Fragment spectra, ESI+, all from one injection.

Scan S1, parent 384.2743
> (55.938,3)
> (57.070,5) (C4H9+)
> (67.055,5) (C5H7+)
> (89.965,5)
> (109.101,10) (C8H13+)
> (156.066,7) (C7H10NO3+)
> (166.123,22) (C10H16NO+)
> (212.128,50) (C11H18NO3+)
> (230.139,12) (C11H20NO4+)
> (243.123,6) (C12H19O5+)
> (272.149,100) (C13H22NO5+)
> (384.275,84) (precursor)
Tentative composition C21H38NO5+. Retention 407 s.

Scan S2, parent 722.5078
> (71.086,7) (C5H11+)
> (85.101,2)
> (86.097,16) (C5H12N+)
> (87.044,3)
> (89.060,19)
> (104.107,7) (C5H14NO+)
> (125.000,3)
> (133.086,13)
> (147.080,2)
> (184.073,100) (C5H15NO4P+)
> (185.077,2)
> (247.208,2)
> (291.232,3)
Precursor ion composition C41H73NO7P+; no structure assigned. Retention 410 s.

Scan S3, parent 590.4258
> (57.070,20) (C4H9+)
> (71.086,36) (C5H11+)
> (85.101,23) (C6H13+)
> (87.044,14) (C4H7O2+)
> (89.060,100)
> (121.065,24) (C8H9O+)
> (131.071,2)
> (133.086,58)
> (147.081,10) (C10H11O+)
> (149.096,3)
> (163.112,2)
> (165.091,13) (C10H13O2+)
> (177.112,17)
> (184.074,6)
> (209.118,3)
> (247.205,21) (C17H27O+)
> (255.160,2)
> (291.231,26) (C19H31O2+)
> (335.258,2)
Likely formula C31H56O9 ([M+NH4]+, ion C31H60NO9+). Retention 412 s.
Chance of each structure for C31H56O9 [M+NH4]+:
- CCCCCCCCCc1ccc(OCCOCCOCCOCCOCCOCCOCCOCCO)cc1 0.42
- CCCCCCC(C)(C)c1ccc(OCCOCCOCCOCCOCCOCCOCCOCCO)cc1 0.07
- CCC(C)CCC(CC)c1ccc(OCCOCCOCCOCCOCCOCCOCCOCCO)cc1 0.03
- none of these 0.48

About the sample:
Source: Mus musculus
Instrument: Q Exactive
Preparation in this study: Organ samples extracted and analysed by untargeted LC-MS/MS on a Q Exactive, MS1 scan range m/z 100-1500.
Sex: female
Material: lung
Title: ABX 3D Mouse Plates 22-28
Accession: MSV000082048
